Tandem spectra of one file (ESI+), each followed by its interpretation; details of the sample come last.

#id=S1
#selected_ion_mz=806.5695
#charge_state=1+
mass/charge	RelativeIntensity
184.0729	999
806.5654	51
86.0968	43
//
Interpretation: [M+H]+ of PC 38:6, C46H80NO8P. Confidence 0.96. RT = 948 s Energy setting: 25.
Assigned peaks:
  86.0968 = C5H12N+
  184.0729 = C5H15NO4P+
  806.5654 = C46H81NO8P+ (precursor)

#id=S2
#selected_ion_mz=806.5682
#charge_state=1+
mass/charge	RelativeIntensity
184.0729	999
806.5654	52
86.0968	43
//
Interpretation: [M+H]+ of PC 38:6, C46H80NO8P. Confidence 0.97. RT = 939 s Energy setting: 25.
Assigned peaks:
  86.0968 = C5H12N+
  184.0729 = C5H15NO4P+
  806.5654 = C46H81NO8P+ (precursor)

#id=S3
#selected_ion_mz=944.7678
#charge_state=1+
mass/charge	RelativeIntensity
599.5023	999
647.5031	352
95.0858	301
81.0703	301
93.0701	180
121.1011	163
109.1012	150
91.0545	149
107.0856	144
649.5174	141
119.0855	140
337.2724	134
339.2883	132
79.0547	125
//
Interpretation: Lipid: TG 58:10 (C61H98O6, [M+NH4]+). RT = 941 s Energy setting: 25.
Assigned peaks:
  79.0547 = C6H7+
  81.0703 = C6H9+
  91.0545 = C7H7+
  93.0701 = C7H9+
  95.0858 = C7H11+
  107.0856 = C8H11+
  109.1012 = C8H13+
  119.0855 = C9H11+
  121.1011 = C9H13+
  599.5023 = C39H67O4+
  647.5031 = C43H67O4+
  649.5174 = C43H69O4+

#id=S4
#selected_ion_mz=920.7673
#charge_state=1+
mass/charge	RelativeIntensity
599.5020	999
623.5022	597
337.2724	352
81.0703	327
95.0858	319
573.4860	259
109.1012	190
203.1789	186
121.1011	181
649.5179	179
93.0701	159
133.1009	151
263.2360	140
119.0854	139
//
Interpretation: Level 3: TG 56:8 | C59H98O6 | [M+NH4]+. Sum composition; the individual chains are not resolved. RT = 942 s Energy setting: 25.
Assigned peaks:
  81.0703 = C6H9+
  93.0701 = C7H9+
  95.0858 = C7H11+
  109.1012 = C8H13+
  119.0854 = C9H11+
  121.1011 = C9H13+
  133.1009 = C10H13+
  203.1789 = C15H23+
  599.5020 = C39H67O4+
  623.5022 = C41H67O4+
  649.5179 = C43H69O4+

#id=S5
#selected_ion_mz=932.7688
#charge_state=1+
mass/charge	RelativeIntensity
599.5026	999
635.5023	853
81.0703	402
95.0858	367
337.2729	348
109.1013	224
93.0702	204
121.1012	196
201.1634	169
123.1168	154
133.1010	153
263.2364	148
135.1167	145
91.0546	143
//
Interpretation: Lipid: TG 57:9 (C60H98O6, [M+NH4]+). Only the total of carbons and double bonds is known. RT = 931 s Energy setting: 25.
Assigned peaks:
  81.0703 = C6H9+
  91.0546 = C7H7+
  93.0702 = C7H9+
  95.0858 = C7H11+
  109.1013 = C8H13+
  121.1012 = C9H13+
  123.1168 = C9H15+
  133.1010 = C10H13+
  135.1167 = C10H15+
  201.1634 = C15H21+
  263.2364 = C18H31O+
  337.2729 = C21H37O3+
  599.5026 = C39H67O4+
  635.5023 = C42H67O4+

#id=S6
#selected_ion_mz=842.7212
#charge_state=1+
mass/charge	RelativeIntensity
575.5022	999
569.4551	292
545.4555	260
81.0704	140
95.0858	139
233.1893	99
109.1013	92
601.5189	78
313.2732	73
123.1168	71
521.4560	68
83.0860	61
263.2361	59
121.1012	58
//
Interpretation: Lipid: TG 50:5 (C53H92O6, [M+NH4]+). RT = 939 s Energy setting: 25.
Assigned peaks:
  81.0704 = C6H9+
  83.0860 = C6H11+
  95.0858 = C7H11+
  109.1013 = C8H13+
  121.1012 = C9H13+
  123.1168 = C9H15+
  233.1893 = C16H25O+
  313.2732 = C19H37O3+
  521.4560 = C33H61O4+
  545.4555 = C35H61O4+
  569.4551 = C37H61O4+
  575.5022 = C37H67O4+
  601.5189 = C39H69O4+

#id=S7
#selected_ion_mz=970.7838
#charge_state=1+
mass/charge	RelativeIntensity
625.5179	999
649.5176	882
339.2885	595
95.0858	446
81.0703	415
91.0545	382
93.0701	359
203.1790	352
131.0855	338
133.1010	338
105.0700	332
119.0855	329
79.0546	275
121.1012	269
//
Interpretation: Lipid: TG 60:11 (C63H100O6, [M+NH4]+). RT = 951 s Energy setting: 25.
Assigned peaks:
  79.0546 = C6H7+
  81.0703 = C6H9+
  91.0545 = C7H7+
  93.0701 = C7H9+
  95.0858 = C7H11+
  105.0700 = C8H9+
  119.0855 = C9H11+
  121.1012 = C9H13+
  131.0855 = C10H11+
  133.1010 = C10H13+
  203.1790 = C15H23+
  339.2885 = C21H39O3+
  625.5179 = C41H69O4+
  649.5176 = C43H69O4+

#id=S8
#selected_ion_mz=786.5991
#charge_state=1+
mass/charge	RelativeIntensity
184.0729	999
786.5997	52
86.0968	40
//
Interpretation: PC 36:2, C44H84NO8P, [M+H]+; phosphatidylcholine by its class-specific fragments. RT = 942 s Energy setting: 25.
Assigned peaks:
  184.0729 = C5H15NO4P+
  786.5997 = C44H85NO8P+ (precursor)

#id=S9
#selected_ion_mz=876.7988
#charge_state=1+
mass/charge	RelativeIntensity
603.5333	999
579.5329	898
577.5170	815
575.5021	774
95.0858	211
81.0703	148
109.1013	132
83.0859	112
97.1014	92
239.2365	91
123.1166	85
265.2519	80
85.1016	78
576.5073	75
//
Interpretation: [M+NH4]+ of TG 52:2, C55H102O6 (rule-based lipid annotation). RT = 934 s Energy setting: 25.
Assigned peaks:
  81.0703 = C6H9+
  83.0859 = C6H11+
  85.1016 = C6H13+
  95.0858 = C7H11+
  97.1014 = C7H13+
  109.1013 = C8H13+
  123.1166 = C9H15+
  239.2365 = C16H31O+
  265.2519 = C18H33O+
  575.5021 = C37H67O4+
  603.5333 = C39H71O4+

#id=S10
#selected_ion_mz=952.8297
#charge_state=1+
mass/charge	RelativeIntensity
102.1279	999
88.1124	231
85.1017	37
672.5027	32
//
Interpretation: Composition C61H110NO6+; not identified further. Confidence 0.91. RT = 942 s Energy setting: 25.

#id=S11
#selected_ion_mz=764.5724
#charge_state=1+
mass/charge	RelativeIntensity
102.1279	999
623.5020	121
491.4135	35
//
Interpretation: Not annotated. RT = 932 s Energy setting: 25.

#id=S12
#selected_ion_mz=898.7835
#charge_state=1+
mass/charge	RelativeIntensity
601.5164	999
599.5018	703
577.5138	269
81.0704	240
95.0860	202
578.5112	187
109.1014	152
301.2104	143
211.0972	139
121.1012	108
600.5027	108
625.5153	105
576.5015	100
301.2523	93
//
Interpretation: Level 3: TG 54:5 | C57H100O6 | [M+NH4]+. RT = 949 s Energy setting: 25.
Assigned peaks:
  81.0704 = C6H9+
  95.0860 = C7H11+
  109.1014 = C8H13+
  121.1012 = C9H13+
  211.0972 = C11H15O4+
  301.2523 = C21H33O+
  576.5015 = C36H66NO4+
  599.5018 = C39H67O4+

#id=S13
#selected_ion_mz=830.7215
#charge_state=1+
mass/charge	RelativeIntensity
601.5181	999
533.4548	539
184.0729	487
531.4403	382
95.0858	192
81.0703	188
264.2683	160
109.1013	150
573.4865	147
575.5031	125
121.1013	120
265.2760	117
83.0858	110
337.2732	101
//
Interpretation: Lipid: TG 49:4 (C52H92O6, [M+NH4]+). Sum composition; the individual chains are not resolved. RT = 943 s Energy setting: 25.
Assigned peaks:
  81.0703 = C6H9+
  83.0858 = C6H11+
  95.0858 = C7H11+
  109.1013 = C8H13+
  121.1013 = C9H13+
  264.2683 = C18H34N+
  337.2732 = C21H37O3+
  531.4403 = C34H59O4+
  573.4865 = C37H65O4+
  575.5031 = C37H67O4+
  601.5181 = C39H69O4+

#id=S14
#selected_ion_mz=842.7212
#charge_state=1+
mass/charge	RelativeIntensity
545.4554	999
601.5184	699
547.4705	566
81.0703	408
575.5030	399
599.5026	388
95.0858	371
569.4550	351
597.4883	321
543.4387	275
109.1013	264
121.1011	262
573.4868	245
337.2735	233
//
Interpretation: Lipid: TG 50:5 (C53H92O6, [M+NH4]+). Sum composition; the individual chains are not resolved. RT = 931 s Energy setting: 25.
Assigned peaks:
  81.0703 = C6H9+
  95.0858 = C7H11+
  109.1013 = C8H13+
  121.1011 = C9H13+
  337.2735 = C21H37O3+
  545.4554 = C35H61O4+
  569.4550 = C37H61O4+
  573.4868 = C37H65O4+
  575.5030 = C37H67O4+
  597.4883 = C39H65O4+
  599.5026 = C39H67O4+
  601.5184 = C39H69O4+

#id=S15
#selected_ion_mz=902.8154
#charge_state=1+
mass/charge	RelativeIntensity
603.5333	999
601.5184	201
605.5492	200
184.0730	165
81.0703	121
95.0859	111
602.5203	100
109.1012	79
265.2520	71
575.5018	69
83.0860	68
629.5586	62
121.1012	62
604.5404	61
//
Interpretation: triacylglycerol; TG 54:3; C57H104O6; [M+NH4]+. RT = 936 s Energy setting: 25.
Assigned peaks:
  81.0703 = C6H9+
  83.0860 = C6H11+
  95.0859 = C7H11+
  109.1012 = C8H13+
  121.1012 = C9H13+
  265.2520 = C18H33O+
  575.5018 = C37H67O4+
  601.5184 = C39H69O4+
  603.5333 = C39H71O4+
  605.5492 = C39H73O4+

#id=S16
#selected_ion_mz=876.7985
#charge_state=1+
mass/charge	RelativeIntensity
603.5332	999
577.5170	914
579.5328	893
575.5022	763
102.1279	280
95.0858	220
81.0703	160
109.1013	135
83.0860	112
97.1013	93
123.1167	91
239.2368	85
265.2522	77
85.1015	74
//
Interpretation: Composition C55H106NO6+; not identified further. Likely class: Glycerolipids. Confidence 1.00. RT = 941 s Energy setting: 25.
Assigned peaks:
  81.0703 = C6H9+
  83.0860 = C6H11+
  85.1015 = C6H13+
  95.0858 = C7H11+
  97.1013 = C7H13+
  109.1013 = C8H13+
  123.1167 = C9H15+
  239.2368 = C16H31O+
  265.2522 = C18H33O+
  575.5022 = C37H67O4+
  603.5332 = C39H71O4+

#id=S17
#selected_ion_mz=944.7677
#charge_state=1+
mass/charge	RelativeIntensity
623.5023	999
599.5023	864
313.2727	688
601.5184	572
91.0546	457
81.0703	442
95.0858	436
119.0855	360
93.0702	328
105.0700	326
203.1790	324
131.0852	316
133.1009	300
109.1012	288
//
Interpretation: triacylglycerol; TG 58:10; C61H98O6; [M+NH4]+. RT = 951 s Energy setting: 25.
Assigned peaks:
  81.0703 = C6H9+
  91.0546 = C7H7+
  93.0702 = C7H9+
  95.0858 = C7H11+
  105.0700 = C8H9+
  109.1012 = C8H13+
  119.0855 = C9H11+
  131.0852 = C10H11+
  133.1009 = C10H13+
  203.1790 = C15H23+
  599.5023 = C39H67O4+
  601.5184 = C39H69O4+
  623.5023 = C41H67O4+

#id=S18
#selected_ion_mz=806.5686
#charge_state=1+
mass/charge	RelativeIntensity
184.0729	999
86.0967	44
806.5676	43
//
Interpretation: [M+H]+ of PC 38:6, C46H80NO8P. Confidence 0.97. RT = 930 s Energy setting: 25.
Assigned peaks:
  86.0967 = C5H12N+
  184.0729 = C5H15NO4P+
  806.5676 = C46H81NO8P+ (precursor)

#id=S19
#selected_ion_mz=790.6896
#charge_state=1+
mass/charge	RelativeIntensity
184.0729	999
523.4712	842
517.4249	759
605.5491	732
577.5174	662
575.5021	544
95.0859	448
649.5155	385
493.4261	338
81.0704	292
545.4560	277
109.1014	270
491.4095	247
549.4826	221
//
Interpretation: triacylglycerol; TG 46:3; C49H88O6; [M+NH4]+. RT = 934 s Energy setting: 25.
Assigned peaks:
  81.0704 = C6H9+
  95.0859 = C7H11+
  109.1014 = C8H13+
  491.4095 = C31H55O4+
  493.4261 = C31H57O4+
  517.4249 = C33H57O4+
  523.4712 = C33H63O4+
  545.4560 = C35H61O4+
  575.5021 = C37H67O4+
  605.5491 = C39H73O4+ loss of C10H19NO2

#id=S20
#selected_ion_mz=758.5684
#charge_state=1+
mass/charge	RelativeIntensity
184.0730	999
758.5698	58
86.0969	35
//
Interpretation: [M+H]+ of PC 34:2, C42H80NO8P. Confidence 0.99. RT = 932 s Energy setting: 25.
Assigned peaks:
  184.0730 = C5H15NO4P+
  758.5698 = C42H81NO8P+ (precursor)

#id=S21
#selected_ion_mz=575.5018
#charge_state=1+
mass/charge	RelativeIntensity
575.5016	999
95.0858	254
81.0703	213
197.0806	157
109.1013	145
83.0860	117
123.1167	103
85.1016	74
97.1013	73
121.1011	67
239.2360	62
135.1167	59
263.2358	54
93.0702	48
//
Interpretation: Composition C37H67O4+; not identified further. Confidence 1.00. RT = 936 s Energy setting: 25.
Assigned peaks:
  81.0703 = C6H9+
  83.0860 = C6H11+
  85.1016 = C6H13+
  93.0702 = C7H9+
  95.0858 = C7H11+
  97.1013 = C7H13+
  109.1013 = C8H13+
  121.1011 = C9H13+
  123.1167 = C9H15+
  135.1167 = C10H15+
  197.0806 = C10H13O4+
  575.5016 = C37H67O4+ (precursor)

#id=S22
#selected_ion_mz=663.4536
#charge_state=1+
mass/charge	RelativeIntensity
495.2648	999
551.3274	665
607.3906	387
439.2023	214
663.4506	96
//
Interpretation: [M+H]+ of Tris(2,4-di-tert-butylphenyl)phosphate (C42H63O4P); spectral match. CC(C)(C)c1ccc(OP(=O)(Oc2ccc(C(C)(C)C)cc2C(C)(C)C)Oc2ccc(C(C)(C)C)cc2C(C)(C)C)c(C(C)(C)C)c1. Class: Organic acids and derivatives / Organic phosphoric acids and derivatives. RT = 932 s Energy setting: 25.
Assigned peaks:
  439.2023 = C26H32O4P+
  495.2648 = C30H40O4P+ loss of C12H24
  551.3274 = C34H48O4P+ loss of C8H16
  607.3906 = C38H56O4P+ loss of C4H8
  663.4506 = C42H64O4P+ (precursor)

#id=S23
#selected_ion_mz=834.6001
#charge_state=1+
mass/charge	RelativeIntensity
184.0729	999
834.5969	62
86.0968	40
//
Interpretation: Likely formula C48H84NO8P ([M+H]+, ion C48H85NO8P+). Likely class: Glycerophospholipids. Confidence 1.00. RT = 941 s Energy setting: 25.
Assigned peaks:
  86.0968 = C5H12N+
  184.0729 = C5H15NO4P+
  834.5969 = C48H85NO8P+ (precursor)

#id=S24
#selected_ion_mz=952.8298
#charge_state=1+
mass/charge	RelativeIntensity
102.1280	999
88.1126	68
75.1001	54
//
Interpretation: Composition C61H110NO6+; not identified further. Confidence 0.91. RT = 934 s Energy setting: 25.

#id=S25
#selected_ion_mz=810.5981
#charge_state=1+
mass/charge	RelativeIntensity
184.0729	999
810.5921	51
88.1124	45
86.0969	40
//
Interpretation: phosphatidylcholine; PC 38:4; C46H84NO8P; [M+H]+. RT = 941 s Energy setting: 25.
Assigned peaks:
  88.1124 = C5H14N+
  184.0729 = C5H15NO4P+

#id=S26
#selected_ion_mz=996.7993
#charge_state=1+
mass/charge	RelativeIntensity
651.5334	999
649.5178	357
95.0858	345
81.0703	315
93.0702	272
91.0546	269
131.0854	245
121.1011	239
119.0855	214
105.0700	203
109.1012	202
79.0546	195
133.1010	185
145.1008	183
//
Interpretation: Ion formula probably C65H106NO6+. RT = 953 s Energy setting: 25.
Assigned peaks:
  79.0546 = C6H7+
  81.0703 = C6H9+
  91.0546 = C7H7+
  93.0702 = C7H9+
  95.0858 = C7H11+
  105.0700 = C8H9+
  109.1012 = C8H13+
  119.0855 = C9H11+
  121.1011 = C9H13+
  131.0854 = C10H11+
  133.1010 = C10H13+
  145.1008 = C11H13+
  649.5178 = C43H69O4+
  651.5334 = C43H71O4+

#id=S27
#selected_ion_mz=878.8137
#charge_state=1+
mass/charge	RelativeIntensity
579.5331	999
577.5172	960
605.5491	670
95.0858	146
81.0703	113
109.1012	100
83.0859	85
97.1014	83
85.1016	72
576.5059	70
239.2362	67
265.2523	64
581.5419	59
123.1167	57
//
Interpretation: triacylglycerol; TG 52:1; C55H104O6; [M+NH4]+. RT = 948 s Energy setting: 25.
Assigned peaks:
  81.0703 = C6H9+
  83.0859 = C6H11+
  85.1016 = C6H13+
  95.0858 = C7H11+
  97.1014 = C7H13+
  109.1012 = C8H13+
  123.1167 = C9H15+
  265.2523 = C18H33O+
  579.5331 = C37H71O4+
  605.5491 = C39H73O4+

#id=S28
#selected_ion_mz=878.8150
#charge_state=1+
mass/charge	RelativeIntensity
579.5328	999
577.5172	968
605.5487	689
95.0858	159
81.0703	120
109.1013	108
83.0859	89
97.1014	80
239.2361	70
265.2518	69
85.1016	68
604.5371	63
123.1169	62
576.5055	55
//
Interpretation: triacylglycerol; TG 52:1; C55H104O6; [M+NH4]+. RT = 933 s Energy setting: 25.
Assigned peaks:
  81.0703 = C6H9+
  83.0859 = C6H11+
  85.1016 = C6H13+
  95.0858 = C7H11+
  97.1014 = C7H13+
  109.1013 = C8H13+
  123.1169 = C9H15+
  605.5487 = C39H73O4+

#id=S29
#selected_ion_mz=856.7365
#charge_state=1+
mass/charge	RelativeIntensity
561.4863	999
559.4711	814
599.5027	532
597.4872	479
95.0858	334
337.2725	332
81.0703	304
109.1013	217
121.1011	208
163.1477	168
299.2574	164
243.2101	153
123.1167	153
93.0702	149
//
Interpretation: Level 3: TG 51:5 | C54H94O6 | [M+NH4]+. RT = 945 s Energy setting: 25.
Assigned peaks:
  81.0703 = C6H9+
  93.0702 = C7H9+
  95.0858 = C7H11+
  109.1013 = C8H13+
  121.1011 = C9H13+
  123.1167 = C9H15+
  163.1477 = C12H19+
  243.2101 = C18H27+
  299.2574 = C18H35O3+
  559.4711 = C36H63O4+
  561.4863 = C36H65O4+
  597.4872 = C39H65O4+
  599.5027 = C39H67O4+

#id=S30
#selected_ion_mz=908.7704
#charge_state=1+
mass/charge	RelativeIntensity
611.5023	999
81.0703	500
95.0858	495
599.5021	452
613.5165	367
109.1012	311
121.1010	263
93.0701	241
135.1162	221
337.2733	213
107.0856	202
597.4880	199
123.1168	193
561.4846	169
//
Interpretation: Ion formula probably C58H102NO6+. RT = 949 s Energy setting: 25.
Assigned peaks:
  81.0703 = C6H9+
  93.0701 = C7H9+
  95.0858 = C7H11+
  107.0856 = C8H11+
  109.1012 = C8H13+
  121.1010 = C9H13+
  123.1168 = C9H15+
  135.1162 = C10H15+
  337.2733 = C21H37O3+
  597.4880 = C39H65O4+
  599.5021 = C39H67O4+
  611.5023 = C40H67O4+

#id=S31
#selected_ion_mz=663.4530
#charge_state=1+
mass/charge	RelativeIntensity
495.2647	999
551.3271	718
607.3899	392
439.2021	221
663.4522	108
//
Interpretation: [M+H]+, C42H63O4P, CC(C)(C)c1ccc(OP(=O)(Oc2ccc(C(C)(C)C)cc2C(C)(C)C)Oc2ccc(C(C)(C)C)cc2C(C)(C)C)c(C(C)(C)C)c1, Tris(2,4-di-tert-butylphenyl)phosphate [level 2]. RT = 944 s Energy setting: 25.
Assigned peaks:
  439.2021 = C26H32O4P+
  495.2647 = C30H40O4P+ loss of C12H24
  551.3271 = C34H48O4P+ loss of C8H16
  607.3899 = C38H56O4P+ loss of C4H8
  663.4522 = C42H64O4P+ (precursor)

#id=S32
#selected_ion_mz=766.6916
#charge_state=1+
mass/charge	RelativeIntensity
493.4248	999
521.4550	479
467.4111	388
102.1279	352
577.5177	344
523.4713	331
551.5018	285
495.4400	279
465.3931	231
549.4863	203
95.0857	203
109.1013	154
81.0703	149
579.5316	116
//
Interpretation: Composition C47H92NO6+; not identified further. Likely class: Glycerolipids. Confidence 1.00. RT = 948 s Energy setting: 25.
Assigned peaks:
  81.0703 = C6H9+
  95.0857 = C7H11+
  109.1013 = C8H13+
  465.3931 = C29H53O4+
  467.4111 = C29H55O4+
  493.4248 = C31H57O4+
  495.4400 = C31H59O4+
  523.4713 = C33H63O4+
  549.4863 = C35H65O4+
  577.5177 = C37H69O4+ loss of C10H23NO2

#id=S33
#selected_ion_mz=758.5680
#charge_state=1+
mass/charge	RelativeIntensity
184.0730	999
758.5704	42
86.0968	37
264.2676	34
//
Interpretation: [M+H]+ of PC 34:2, C42H80NO8P. Confidence 0.99. RT = 941 s Energy setting: 25.
Assigned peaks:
  184.0730 = C5H15NO4P+
  758.5704 = C42H81NO8P+ (precursor)

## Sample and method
Source: Mus musculus
MS platform: Thermo Q Exactive Plus Orbitrap
This injection: material: liver; time: 3 h NAC; method: positive mode, reversed phase C18; genotype: wild type; treatment: 24 h fasting then N-acetylcysteine; chromatography: Reversed phase; ACQUITY UPLC CSH C18 (100 x 2.1mm,1.7um)
Project: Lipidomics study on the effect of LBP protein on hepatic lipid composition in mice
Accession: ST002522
